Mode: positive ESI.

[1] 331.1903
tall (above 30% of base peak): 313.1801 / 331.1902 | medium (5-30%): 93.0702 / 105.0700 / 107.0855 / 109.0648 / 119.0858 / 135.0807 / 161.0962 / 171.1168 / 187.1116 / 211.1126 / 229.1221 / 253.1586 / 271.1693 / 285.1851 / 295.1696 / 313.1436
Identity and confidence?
The ion is C20H27O4+. Estimated probability 1.00. Retention 7.6 min.
Assigned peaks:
93.0702: C7H9+
105.0700: C8H9+
107.0855: C8H11+
109.0648: C7H9O+
119.0858: C9H11+
135.0807: C9H11O+
161.0962: C11H13O+
171.1168: C13H15+
187.1116: C13H15O+
211.1126: C15H15O+
229.1221: C15H17O2+
253.1586: C18H21O+ (C2H6O3 lost)
271.1693: C18H23O2+ (C2H4O2 lost)
285.1851: C19H25O2+ (CH2O2 lost)
295.1696: C20H23O2+ (2 H2O lost)
313.1801: C20H25O3+ (H2O lost)
331.1902: C20H27O4+ (precursor)

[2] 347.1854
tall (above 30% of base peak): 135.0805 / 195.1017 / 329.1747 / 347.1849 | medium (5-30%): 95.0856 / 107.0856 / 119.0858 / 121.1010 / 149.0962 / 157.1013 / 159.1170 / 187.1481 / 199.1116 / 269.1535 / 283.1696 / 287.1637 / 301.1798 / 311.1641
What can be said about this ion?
The ion is C20H27O5+. Estimated probability 1.00. Retention 7.7 min.
Assigned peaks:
95.0856: C7H11+
107.0856: C8H11+
119.0858: C9H11+
121.1010: C9H13+
135.0805: C9H11O+
149.0962: C10H13O+
157.1013: C12H13+
159.1170: C12H15+
187.1481: C14H19+
195.1017: C11H15O3+
199.1116: C14H15O+
269.1535: C18H21O2+ (C2H6O3 lost)
283.1696: C19H23O2+ (CH2O2 + H2O lost)
287.1637: C18H23O3+ (C2H4O2 lost)
301.1798: C19H25O3+ (CH2O2 lost)
311.1641: C20H23O3+ (2 H2O lost)
329.1747: C20H25O4+ (H2O lost)
347.1849: C20H27O5+ (precursor)

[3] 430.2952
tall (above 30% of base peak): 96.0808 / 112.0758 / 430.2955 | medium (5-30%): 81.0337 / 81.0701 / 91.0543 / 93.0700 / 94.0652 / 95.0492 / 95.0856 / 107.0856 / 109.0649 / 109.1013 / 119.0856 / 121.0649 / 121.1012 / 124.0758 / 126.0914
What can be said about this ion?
The ion is C26H40NO4+. Estimated probability 1.00. Retention 7.6 min.
Assigned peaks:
81.0337: C5H5O+
81.0701: C6H9+
91.0543: C7H7+
93.0700: C7H9+
94.0652: C6H8N+
95.0492: C6H7O+
95.0856: C7H11+
96.0808: C6H10N+
107.0856: C8H11+
109.0649: C7H9O+
109.1013: C8H13+
112.0758: C6H10NO+
119.0856: C9H11+
121.0649: C8H9O+
121.1012: C9H13+
124.0758: C7H10NO+
126.0914: C7H12NO+
430.2955: C26H40NO4+ (precursor)

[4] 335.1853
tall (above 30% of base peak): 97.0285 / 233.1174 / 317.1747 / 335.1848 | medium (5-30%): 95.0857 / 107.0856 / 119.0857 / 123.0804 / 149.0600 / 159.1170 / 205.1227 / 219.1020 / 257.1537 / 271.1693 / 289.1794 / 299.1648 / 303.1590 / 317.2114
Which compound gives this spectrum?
The ion is C19H27O5+. Estimated probability 1.00. Retention 7.9 min.
Assigned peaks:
95.0857: C7H11+
97.0285: C5H5O2+
107.0856: C8H11+
119.0857: C9H11+
123.0804: C8H11O+
149.0600: C9H9O2+
159.1170: C12H15+
205.1227: C13H17O2+
219.1020: C13H15O3+
233.1174: C14H17O3+
257.1537: C17H21O2+ (C2H6O3 lost)
271.1693: C18H23O2+ (CH2O2 + H2O lost)
289.1794: C18H25O3+ (CH2O2 lost)
299.1648: C19H23O3+ (2 H2O lost)
303.1590: C18H23O4+ (CH4O lost)
317.1747: C19H25O4+ (H2O lost)
335.1848: C19H27O5+ (precursor)

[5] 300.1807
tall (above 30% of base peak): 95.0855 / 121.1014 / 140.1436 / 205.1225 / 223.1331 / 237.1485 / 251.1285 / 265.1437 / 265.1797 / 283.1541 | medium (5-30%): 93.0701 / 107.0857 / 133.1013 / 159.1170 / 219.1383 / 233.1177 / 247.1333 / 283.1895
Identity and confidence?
The ion is C15H26NO5+. Estimated probability 1.00. Retention 7.5 min.
Assigned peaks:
93.0701: C7H9+
95.0855: C7H11+
107.0857: C8H11+
121.1014: C9H13+
133.1013: C10H13+
159.1170: C12H15+
205.1225: C13H17O2+ (C2H9NO3 lost)
219.1383: C14H19O2+ (CH7NO3 lost)
223.1331: C13H19O3+ (C2H7NO2 lost)
233.1177: C14H17O3+ (CH9NO2 lost)
237.1485: C14H21O3+ (CH5NO2 lost)
247.1333: C15H19O3+ (2 H2O + NH3 lost)
251.1285: C14H19O4+ (CH7NO lost)
265.1437: C15H21O4+ (H2O + NH3 lost)
283.1541: C15H23O5+ (NH3 lost)

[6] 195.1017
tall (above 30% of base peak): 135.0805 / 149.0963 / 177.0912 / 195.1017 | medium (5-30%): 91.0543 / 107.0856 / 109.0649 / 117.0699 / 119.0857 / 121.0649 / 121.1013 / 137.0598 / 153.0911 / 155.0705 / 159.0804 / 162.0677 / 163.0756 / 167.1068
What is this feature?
C11H15O3+; most likely C11H14O3 as [M+H]+. No structure assigned. Estimated probability 0.89. Retention 7.8 min.
Assigned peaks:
91.0543: C7H7+
107.0856: C8H11+ (C3H4O3 lost)
109.0649: C7H9O+ (C4H6O2 lost)
117.0699: C9H9+ (C2H6O3 lost)
119.0857: C9H11+ (C2H4O3 lost)
121.0649: C8H9O+ (C3H6O2 lost)
121.1013: C9H13+ (C2H2O3 lost)
135.0805: C9H11O+ (C2H4O2 lost)
137.0598: C8H9O2+ (C3H6O lost)
149.0963: C10H13O+ (CH2O2 lost)
153.0911: C9H13O2+ (C2H2O lost)
155.0705: C8H11O3+ (C3H4 lost)
159.0804: C11H11O+ (2 H2O lost)
163.0756: C10H11O2+ (CH4O lost)
167.1068: C10H15O2+ (CO lost)
177.0912: C11H13O2+ (H2O lost)
195.1017: C11H15O3+ (precursor)

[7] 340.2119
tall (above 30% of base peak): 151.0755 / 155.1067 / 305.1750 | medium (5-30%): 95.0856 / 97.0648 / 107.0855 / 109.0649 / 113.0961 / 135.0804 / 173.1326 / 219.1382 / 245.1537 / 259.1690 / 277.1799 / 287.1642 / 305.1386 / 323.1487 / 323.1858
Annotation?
C18H30NO5+; most likely C18H26O5 as [M+NH4]+. No structure assigned. Estimated probability 0.98. Retention 7.7 min.
Assigned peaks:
95.0856: C7H11+
97.0648: C6H9O+
107.0855: C8H11+
109.0649: C7H9O+
113.0961: C7H13O+
135.0804: C9H11O+
151.0755: C9H11O2+
155.1067: C9H15O2+
173.1326: C13H17+
219.1382: C14H19O2+
245.1537: C16H21O2+ (C2H9NO3 lost)
259.1690: C17H23O2+ (CH7NO3 lost)
277.1799: C17H25O3+ (CH5NO2 lost)
287.1642: C18H23O3+ (2 H2O + NH3 lost)
305.1750: C18H25O4+ (H2O + NH3 lost)
323.1858: C18H27O5+ (NH3 lost)

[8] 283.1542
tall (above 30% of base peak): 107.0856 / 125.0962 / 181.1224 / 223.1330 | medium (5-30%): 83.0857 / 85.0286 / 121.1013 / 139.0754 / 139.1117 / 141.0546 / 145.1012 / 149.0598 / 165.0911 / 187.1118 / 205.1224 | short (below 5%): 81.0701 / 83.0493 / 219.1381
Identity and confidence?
The ion is C15H23O5+. Estimated probability 1.00. Retention 7.8 min.
Assigned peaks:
83.0857: C6H11+
85.0286: C4H5O2+
107.0856: C8H11+
121.1013: C9H13+
125.0962: C8H13O+
139.0754: C8H11O2+
139.1117: C9H15O+
141.0546: C7H9O3+
145.1012: C11H13+
149.0598: C9H9O2+
165.0911: C10H13O2+
181.1224: C11H17O2+
187.1118: C13H15O+ (C2H8O4 lost)
205.1224: C13H17O2+ (C2H6O3 lost)
219.1381: C14H19O2+ (CH2O2 + H2O lost)
223.1330: C13H19O3+ (C2H4O2 lost)

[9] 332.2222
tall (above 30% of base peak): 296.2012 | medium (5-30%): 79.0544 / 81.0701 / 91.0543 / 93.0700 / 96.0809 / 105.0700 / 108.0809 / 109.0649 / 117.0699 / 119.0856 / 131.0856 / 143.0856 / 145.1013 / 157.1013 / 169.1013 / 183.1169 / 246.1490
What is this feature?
The ion is C20H30NO3+. Estimated probability 1.00. Retention 7.6 min.
Assigned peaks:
79.0544: C6H7+
81.0701: C6H9+
91.0543: C7H7+
93.0700: C7H9+
96.0809: C6H10N+
105.0700: C8H9+
108.0809: C7H10N+
109.0649: C7H9O+
117.0699: C9H9+
119.0856: C9H11+
131.0856: C10H11+
143.0856: C11H11+
145.1013: C11H13+
157.1013: C12H13+
169.1013: C13H13+
183.1169: C14H15+
246.1490: C15H20NO2+ (C5H10O lost)
296.2012: C20H26NO+ (2 H2O lost)

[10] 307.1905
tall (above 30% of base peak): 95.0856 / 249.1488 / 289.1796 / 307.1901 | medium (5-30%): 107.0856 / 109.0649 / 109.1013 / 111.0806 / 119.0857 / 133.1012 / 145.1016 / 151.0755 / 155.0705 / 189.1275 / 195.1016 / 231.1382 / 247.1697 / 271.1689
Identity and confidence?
The ion is C18H27O4+. Estimated probability 1.00. Retention 7.8 min.
Assigned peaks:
95.0856: C7H11+
107.0856: C8H11+
109.0649: C7H9O+
109.1013: C8H13+
111.0806: C7H11O+
119.0857: C9H11+
133.1012: C10H13+
145.1016: C11H13+
151.0755: C9H11O2+
155.0705: C8H11O3+
189.1275: C13H17O+
195.1016: C11H15O3+
231.1382: C15H19O2+ (C3H8O2 lost)
247.1697: C16H23O2+ (C2H4O2 lost)
249.1488: C15H21O3+ (C3H6O lost)
271.1689: C18H23O2+ (2 H2O lost)
289.1796: C18H25O3+ (H2O lost)
307.1901: C18H27O4+ (precursor)

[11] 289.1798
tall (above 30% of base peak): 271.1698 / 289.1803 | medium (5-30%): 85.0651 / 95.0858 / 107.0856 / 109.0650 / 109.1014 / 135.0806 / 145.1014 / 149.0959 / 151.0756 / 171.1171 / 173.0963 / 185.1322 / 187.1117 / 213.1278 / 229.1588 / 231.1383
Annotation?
The ion is C18H25O3+. Estimated probability 1.00. Retention 7.7 min.
Assigned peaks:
85.0651: C5H9O+
95.0858: C7H11+
107.0856: C8H11+
109.0650: C7H9O+
109.1014: C8H13+
135.0806: C9H11O+
145.1014: C11H13+
149.0959: C10H13O+
151.0756: C9H11O2+
171.1171: C13H15+
173.0963: C12H13O+
185.1322: C14H17+
187.1117: C13H15O+
213.1278: C15H17O+ (C3H8O2 lost)
229.1588: C16H21O+ (C2H4O2 lost)
231.1383: C15H19O2+ (C3H6O lost)
271.1698: C18H23O2+ (H2O lost)
289.1803: C18H25O3+ (precursor)

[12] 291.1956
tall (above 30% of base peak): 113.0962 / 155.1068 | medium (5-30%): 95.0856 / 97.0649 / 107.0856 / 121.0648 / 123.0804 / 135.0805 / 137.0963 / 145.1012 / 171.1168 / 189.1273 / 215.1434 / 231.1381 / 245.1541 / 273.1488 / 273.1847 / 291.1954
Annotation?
The ion is C18H27O3+. Estimated probability 1.00. Retention 7.6 min.
Assigned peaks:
95.0856: C7H11+
97.0649: C6H9O+
107.0856: C8H11+
113.0962: C7H13O+
121.0648: C8H9O+
123.0804: C8H11O+
135.0805: C9H11O+
137.0963: C9H13O+
145.1012: C11H13+
155.1068: C9H15O2+
171.1168: C13H15+
189.1273: C13H17O+
215.1434: C15H19O+ (C3H8O2 lost)
231.1381: C15H19O2+ (C3H8O lost)
245.1541: C16H21O2+ (C2H6O lost)
273.1847: C18H25O2+ (H2O lost)
291.1954: C18H27O3+ (precursor)

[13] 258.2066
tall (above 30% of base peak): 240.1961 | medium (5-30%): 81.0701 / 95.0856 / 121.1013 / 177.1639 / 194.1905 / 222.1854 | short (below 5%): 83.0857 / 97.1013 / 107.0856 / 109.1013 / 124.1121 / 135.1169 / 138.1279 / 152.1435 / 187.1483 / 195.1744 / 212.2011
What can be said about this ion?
C14H28NO3+; most likely C14H27NO3 as [M+H]+. No structure assigned. Class: Fatty Acyls. Estimated probability 1.00. Retention 7.9 min.
Candidates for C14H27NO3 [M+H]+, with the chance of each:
14-amino-14-oxotetradecanoic acid, NC(=O)CCCCCCCCCCCCC(=O)O (in silico) (0.12)
14-amino-7-oxotetradecanoic acid, NCCCCCCCC(=O)CCCCCC(=O)O (0.06)
none of these (0.82)
Assigned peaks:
81.0701: C6H9+
95.0856: C7H11+
97.1013: C7H13+
107.0856: C8H11+
109.1013: C8H13+
121.1013: C9H13+
135.1169: C10H15+
138.1279: C9H16N+
177.1639: C13H21+ (CH7NO3 lost)
194.1905: C13H24N+ (CH2O2 + H2O lost)
195.1744: C13H23O+ (CH5NO2 lost)
212.2011: C13H26NO+ (CH2O2 lost)
222.1854: C14H24NO+ (2 H2O lost)
240.1961: C14H26NO2+ (H2O lost)

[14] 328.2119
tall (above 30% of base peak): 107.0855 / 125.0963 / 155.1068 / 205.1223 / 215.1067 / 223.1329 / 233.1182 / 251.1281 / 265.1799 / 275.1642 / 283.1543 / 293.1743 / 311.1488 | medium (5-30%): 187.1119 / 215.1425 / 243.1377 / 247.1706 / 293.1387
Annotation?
C17H30NO5+; most likely C17H26O5 as [M+NH4]+. No structure assigned. Estimated probability 0.97. Retention 7.9 min.
Assigned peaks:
107.0855: C8H11+
125.0963: C8H13O+
155.1068: C9H15O2+
215.1067: C14H15O2+
215.1425: C15H19O+
223.1329: C13H19O3+
233.1182: C14H17O3+ (C3H13NO2 lost)
243.1377: C16H19O2+ (CH11NO3 lost)
251.1281: C14H19O4+ (C3H11NO lost)
265.1799: C16H25O3+ (CH5NO2 lost)
275.1642: C17H23O3+ (2 H2O + NH3 lost)
283.1543: C15H23O5+ (C2H7N lost)
293.1743: C17H25O4+ (H2O + NH3 lost)

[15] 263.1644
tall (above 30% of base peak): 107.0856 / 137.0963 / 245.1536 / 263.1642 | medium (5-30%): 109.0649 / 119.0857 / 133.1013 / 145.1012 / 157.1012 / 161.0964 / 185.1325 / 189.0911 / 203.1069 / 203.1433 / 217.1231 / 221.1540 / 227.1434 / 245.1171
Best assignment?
The ion is C16H23O3+. Estimated probability 1.00. Retention 7.6 min.
Assigned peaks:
107.0856: C8H11+
109.0649: C7H9O+
119.0857: C9H11+
133.1013: C10H13+
137.0963: C9H13O+
145.1012: C11H13+
157.1012: C12H13+
161.0964: C11H13O+
185.1325: C14H17+ (C2H6O3 lost)
189.0911: C12H13O2+ (C4H10O lost)
203.1069: C13H15O2+ (C3H8O lost)
203.1433: C14H19O+ (C2H4O2 lost)
217.1231: C14H17O2+ (C2H6O lost)
221.1540: C14H21O2+ (C2H2O lost)
227.1434: C16H19O+ (2 H2O lost)
245.1536: C16H21O2+ (H2O lost)
263.1642: C16H23O3+ (precursor)

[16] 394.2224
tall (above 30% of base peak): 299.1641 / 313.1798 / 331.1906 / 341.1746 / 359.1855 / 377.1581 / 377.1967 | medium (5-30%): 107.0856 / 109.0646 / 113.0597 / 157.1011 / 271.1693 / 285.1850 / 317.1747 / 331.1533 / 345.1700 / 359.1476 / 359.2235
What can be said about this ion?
C21H32NO6+; most likely C21H28O6 as [M+NH4]+. No structure assigned. Estimated probability 0.95. Retention 7.7 min.
Assigned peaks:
107.0856: C8H11+
109.0646: C7H9O+
113.0597: C6H9O2+
157.1011: C12H13+
271.1693: C18H23O2+
285.1850: C19H25O2+
299.1641: C19H23O3+ (C2H9NO3 lost)
313.1798: C20H25O3+ (CH7NO3 lost)
317.1747: C19H25O4+ (C2H7NO2 lost)
331.1906: C20H27O4+ (CH5NO2 lost)
341.1746: C21H25O4+ (2 H2O + NH3 lost)
345.1700: C20H25O5+ (CH7NO lost)
359.1855: C21H27O5+ (H2O + NH3 lost)
377.1967: C21H29O6+ (NH3 lost)

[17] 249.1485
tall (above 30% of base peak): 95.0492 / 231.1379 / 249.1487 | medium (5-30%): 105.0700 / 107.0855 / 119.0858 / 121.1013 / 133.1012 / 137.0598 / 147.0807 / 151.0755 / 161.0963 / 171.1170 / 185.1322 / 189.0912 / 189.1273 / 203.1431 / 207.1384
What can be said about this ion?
The ion is C15H21O3+. Estimated probability 1.00. Retention 7.6 min.
Assigned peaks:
95.0492: C6H7O+
105.0700: C8H9+
107.0855: C8H11+
119.0858: C9H11+
121.1013: C9H13+
133.1012: C10H13+
137.0598: C8H9O2+
147.0807: C10H11O+
151.0755: C9H11O2+ (C6H10O lost)
161.0963: C11H13O+ (C4H8O2 lost)
171.1170: C13H15+ (C2H6O3 lost)
185.1322: C14H17+ (CH2O2 + H2O lost)
189.0912: C12H13O2+ (C3H8O lost)
189.1273: C13H17O+ (C2H4O2 lost)
203.1431: C14H19O+ (CH2O2 lost)
207.1384: C13H19O2+ (C2H2O lost)
231.1379: C15H19O2+ (H2O lost)
249.1487: C15H21O3+ (precursor)

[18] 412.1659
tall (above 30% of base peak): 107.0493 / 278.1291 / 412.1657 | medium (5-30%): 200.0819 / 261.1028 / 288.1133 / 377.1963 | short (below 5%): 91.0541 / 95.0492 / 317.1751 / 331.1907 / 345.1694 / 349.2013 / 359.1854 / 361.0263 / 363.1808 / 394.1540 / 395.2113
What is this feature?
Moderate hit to Coelenteramide, OC(Cc1ccc(O)cc1)=Nc1ncc(-c2ccc(O)cc2)nc1Cc1ccccc1; C25H21N3O3 as [M+H]+. The formula is firmer than the structure. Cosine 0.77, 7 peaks. Retention 7.8 min.
Assigned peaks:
91.0541: C7H7+
107.0493: C7H7O+
200.0819: C11H10N3O+
261.1028: C17H13N2O+
278.1291: C17H16N3O+
288.1133: C18H14N3O+
412.1657: C25H22N3O3+ (precursor)

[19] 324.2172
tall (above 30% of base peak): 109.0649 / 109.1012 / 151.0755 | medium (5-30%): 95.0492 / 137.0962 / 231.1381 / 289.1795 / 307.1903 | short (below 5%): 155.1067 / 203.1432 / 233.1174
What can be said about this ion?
The ion is C18H30NO4+. Estimated probability 1.00. Retention 7.7 min.
Assigned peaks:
95.0492: C6H7O+
109.0649: C7H9O+
109.1012: C8H13+
137.0962: C9H13O+
151.0755: C9H11O2+
155.1067: C9H15O2+
203.1432: C14H19O+
231.1381: C15H19O2+ (C3H11NO2 lost)
289.1795: C18H25O3+ (H2O + NH3 lost)
307.1903: C18H27O4+ (NH3 lost)

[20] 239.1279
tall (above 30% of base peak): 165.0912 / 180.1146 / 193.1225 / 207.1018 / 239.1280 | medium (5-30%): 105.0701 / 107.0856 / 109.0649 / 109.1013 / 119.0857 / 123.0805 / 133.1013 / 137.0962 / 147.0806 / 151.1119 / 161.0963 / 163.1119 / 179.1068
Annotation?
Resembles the [M+H]+ spectrum of Methyl jasmonate (CCC=CCC1C(=O)CCC1CC(=O)OC, m/z 225.1485); the precursor differs by +O -H2. 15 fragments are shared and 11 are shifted. Likely C13H18O4, observed as [M+H]+. The scaffold is a hypothesis. Retention 7.8 min.
Assigned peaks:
105.0701: C8H9+
107.0856: C8H11+
109.0649: C7H9O+
109.1013: C8H13+
119.0857: C9H11+
123.0805: C8H11O+
133.1013: C10H13+
137.0962: C9H13O+
147.0806: C10H11O+ (C3H8O3 lost)
151.1119: C10H15O+ (C3H4O3 lost)
161.0963: C11H13O+ (C2H6O3 lost)
163.1119: C11H15O+ (C2H4O3 lost)
165.0912: C10H13O2+ (C3H6O2 lost)
179.1068: C11H15O2+ (C2H4O2 lost)
193.1225: C12H17O2+ (CH2O2 lost)
207.1018: C12H15O3+ (CH4O lost)
239.1280: C13H19O4+ (precursor)

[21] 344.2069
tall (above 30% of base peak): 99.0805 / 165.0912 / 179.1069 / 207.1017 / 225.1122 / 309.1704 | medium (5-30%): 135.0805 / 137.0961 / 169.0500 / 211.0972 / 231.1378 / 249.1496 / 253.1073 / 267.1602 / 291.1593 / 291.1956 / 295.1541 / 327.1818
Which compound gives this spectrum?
C17H30NO6+; most likely C17H26O6 as [M+NH4]+. No structure assigned. Estimated probability 0.97. Retention 7.7 min.
Assigned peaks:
99.0805: C6H11O+
135.0805: C9H11O+
137.0961: C9H13O+
165.0912: C10H13O2+
169.0500: C8H9O4+
179.1069: C11H15O2+
211.0972: C11H15O4+
225.1122: C12H17O4+
231.1378: C15H19O2+
249.1496: C15H21O3+ (C2H9NO3 lost)
267.1602: C15H23O4+ (C2H7NO2 lost)
291.1593: C17H23O4+ (2 H2O + NH3 lost)
295.1541: C16H23O5+ (CH7NO lost)
309.1704: C17H25O5+ (H2O + NH3 lost)

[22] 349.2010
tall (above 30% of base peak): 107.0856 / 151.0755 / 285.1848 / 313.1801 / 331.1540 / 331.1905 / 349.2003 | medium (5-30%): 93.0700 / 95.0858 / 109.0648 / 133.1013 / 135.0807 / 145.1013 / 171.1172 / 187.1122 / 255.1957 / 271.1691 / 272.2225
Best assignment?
C20H29O5+; most likely C20H28O5 as [M+H]+. No structure assigned. Estimated probability 0.87. Retention 7.7 min.
Assigned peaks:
93.0700: C7H9+
95.0858: C7H11+
107.0856: C8H11+
109.0648: C7H9O+
133.1013: C10H13+
135.0807: C9H11O+
145.1013: C11H13+
151.0755: C9H11O2+
171.1172: C13H15+
187.1122: C13H15O+
271.1691: C18H23O2+ (C2H6O3 lost)
285.1848: C19H25O2+ (CH2O2 + H2O lost)
313.1801: C20H25O3+ (2 H2O lost)
331.1905: C20H27O4+ (H2O lost)
349.2003: C20H29O5+ (precursor)

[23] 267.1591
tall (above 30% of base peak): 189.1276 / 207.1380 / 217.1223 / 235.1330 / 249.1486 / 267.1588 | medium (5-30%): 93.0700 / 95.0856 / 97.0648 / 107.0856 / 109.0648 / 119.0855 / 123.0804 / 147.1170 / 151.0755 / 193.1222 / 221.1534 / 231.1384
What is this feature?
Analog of Methyl jasmonate (CCC=CCC1C(=O)CCC1CC(=O)OC); mass difference +42.0106, +C2H2O. (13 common, 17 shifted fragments) Likely C15H22O4, observed as [M+H]+. Treat the relationship as a lead only. Retention 7.6 min.
Assigned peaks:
93.0700: C7H9+
95.0856: C7H11+
97.0648: C6H9O+
107.0856: C8H11+
109.0648: C7H9O+
119.0855: C9H11+
123.0804: C8H11O+
147.1170: C11H15+
151.0755: C9H11O2+
189.1276: C13H17O+ (C2H6O3 lost)
193.1222: C12H17O2+ (C3H6O2 lost)
207.1380: C13H19O2+ (C2H4O2 lost)
217.1223: C14H17O2+ (CH6O2 lost)
231.1384: C15H19O2+ (2 H2O lost)
235.1330: C14H19O3+ (CH4O lost)
249.1486: C15H21O3+ (H2O lost)
267.1588: C15H23O4+ (precursor)

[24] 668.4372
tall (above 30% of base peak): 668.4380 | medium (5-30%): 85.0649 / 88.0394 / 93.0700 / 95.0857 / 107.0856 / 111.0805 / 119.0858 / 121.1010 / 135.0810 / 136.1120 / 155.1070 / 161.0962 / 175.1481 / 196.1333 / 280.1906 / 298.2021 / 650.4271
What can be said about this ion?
The ion is C36H62NO10+. Estimated probability 0.99. Retention 7.8 min.
Assigned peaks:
85.0649: C5H9O+
88.0394: C3H6NO2+
93.0700: C7H9+
95.0857: C7H11+
107.0856: C8H11+
111.0805: C7H11O+
119.0858: C9H11+
121.1010: C9H13+
135.0810: C9H11O+
136.1120: C9H14N+
155.1070: C9H15O2+
161.0962: C11H13O+
175.1481: C13H19+
196.1333: C11H18NO2+
280.1906: C16H26NO3+
298.2021: C16H28NO4+
650.4271: C36H60NO9+ (H2O lost)
668.4380: C36H62NO10+ (precursor)

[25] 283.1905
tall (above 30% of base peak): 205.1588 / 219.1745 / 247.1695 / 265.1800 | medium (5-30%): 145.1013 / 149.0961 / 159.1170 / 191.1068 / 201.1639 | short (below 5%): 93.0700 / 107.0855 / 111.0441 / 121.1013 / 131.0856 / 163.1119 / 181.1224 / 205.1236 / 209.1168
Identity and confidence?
The ion is C16H27O4+. Estimated probability 1.00. Retention 7.5 min.
Assigned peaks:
107.0855: C8H11+
121.1013: C9H13+
145.1013: C11H13+
149.0961: C10H13O+
201.1639: C15H21+ (CH6O4 lost)
205.1588: C14H21O+ (C2H6O3 lost)
219.1745: C15H23O+ (CH2O2 + H2O lost)
247.1695: C16H23O2+ (2 H2O lost)
265.1800: C16H25O3+ (H2O lost)

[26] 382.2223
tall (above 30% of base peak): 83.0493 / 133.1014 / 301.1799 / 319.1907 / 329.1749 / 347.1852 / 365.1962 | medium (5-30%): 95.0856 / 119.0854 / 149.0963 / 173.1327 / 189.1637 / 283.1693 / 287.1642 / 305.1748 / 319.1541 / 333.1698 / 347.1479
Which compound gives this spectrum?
The ion is C20H32NO6+. Estimated probability 1.00. Retention 7.9 min.
Assigned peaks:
83.0493: C5H7O+
95.0856: C7H11+
119.0854: C9H11+
133.1014: C10H13+
149.0963: C10H13O+
173.1327: C13H17+
189.1637: C14H21+
283.1693: C19H23O2+ (CH9NO4 lost)
287.1642: C18H23O3+ (C2H9NO3 lost)
301.1799: C19H25O3+ (CH7NO3 lost)
305.1748: C18H25O4+ (C2H7NO2 lost)
319.1541: C18H23O5+ (C2H9NO lost)
319.1907: C19H27O4+ (CH5NO2 lost)
329.1749: C20H25O4+ (2 H2O + NH3 lost)
333.1698: C19H25O5+ (CH7NO lost)
347.1852: C20H27O5+ (H2O + NH3 lost)
365.1962: C20H29O6+ (NH3 lost)

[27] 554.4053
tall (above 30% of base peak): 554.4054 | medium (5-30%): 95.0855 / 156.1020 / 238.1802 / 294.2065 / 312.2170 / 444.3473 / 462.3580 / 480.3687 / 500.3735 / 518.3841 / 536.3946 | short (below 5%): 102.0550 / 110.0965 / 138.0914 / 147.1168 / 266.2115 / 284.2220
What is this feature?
The ion is C31H56NO7+. Estimated probability 0.91. Retention 7.9 min.
Assigned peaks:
95.0855: C7H11+
102.0550: C4H8NO2+
110.0965: C7H12N+
138.0914: C8H12NO+
147.1168: C11H15+
156.1020: C8H14NO2+
238.1802: C14H24NO2+
266.2115: C16H28NO2+
284.2220: C16H30NO3+
294.2065: C17H28NO3+
312.2170: C17H30NO4+
444.3473: C28H46NO3+
462.3580: C28H48NO4+ (C3H8O3 lost)
480.3687: C28H50NO5+ (C3H6O2 lost)
500.3735: C31H50NO4+ (3 H2O lost)
518.3841: C31H52NO5+ (2 H2O lost)
536.3946: C31H54NO6+ (H2O lost)
554.4054: C31H56NO7+ (precursor)

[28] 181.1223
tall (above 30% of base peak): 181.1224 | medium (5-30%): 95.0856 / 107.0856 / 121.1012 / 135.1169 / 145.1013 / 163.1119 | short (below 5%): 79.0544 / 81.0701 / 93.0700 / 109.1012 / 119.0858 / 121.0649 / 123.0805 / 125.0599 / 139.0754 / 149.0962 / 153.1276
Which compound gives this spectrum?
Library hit: Dihydroactinidiolide; C11H16O2; [M+H]+; CC1(C)CCCC2(C)OC(=O)C=C12. Retention 7.8 min.
Assigned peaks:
79.0544: C6H7+
81.0701: C6H9+
93.0700: C7H9+ (C4H8O2 lost)
95.0856: C7H11+ (C4H6O2 lost)
107.0856: C8H11+ (C3H6O2 lost)
109.1012: C8H13+ (C3H4O2 lost)
119.0858: C9H11+ (C2H6O2 lost)
121.0649: C8H9O+ (C3H8O lost)
121.1012: C9H13+ (C2H4O2 lost)
123.0805: C8H11O+ (C3H6O lost)
125.0599: C7H9O2+ (C4H8 lost)
135.1169: C10H15+ (CH2O2 lost)
139.0754: C8H11O2+ (C3H6 lost)
145.1013: C11H13+ (2 H2O lost)
153.1276: C10H17O+ (CO lost)
163.1119: C11H15O+ (H2O lost)
181.1224: C11H17O2+ (precursor)

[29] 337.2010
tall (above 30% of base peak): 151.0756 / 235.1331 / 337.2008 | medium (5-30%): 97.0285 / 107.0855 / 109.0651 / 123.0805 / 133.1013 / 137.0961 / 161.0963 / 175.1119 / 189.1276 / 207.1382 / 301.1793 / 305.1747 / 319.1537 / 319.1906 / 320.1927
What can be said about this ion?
The ion is C19H29O5+. Estimated probability 1.00. Retention 7.7 min.
Assigned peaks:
97.0285: C5H5O2+
107.0855: C8H11+
109.0651: C7H9O+
123.0805: C8H11O+
133.1013: C10H13+
137.0961: C9H13O+
151.0756: C9H11O2+
161.0963: C11H13O+
175.1119: C12H15O+
189.1276: C13H17O+
207.1382: C13H19O2+
235.1331: C14H19O3+
301.1793: C19H25O3+ (2 H2O lost)
305.1747: C18H25O4+ (CH4O lost)
319.1906: C19H27O4+ (H2O lost)
337.2008: C19H29O5+ (precursor)

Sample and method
Source given for the study: Ocean Environmental Samples
MS platform: Q Exactive
Setting: ocean, CCE P2107 cruise
Method: Q Exactive
Data set: 220420 CCEP2107JA EnvMetabOrbi
Keywords: Ocean
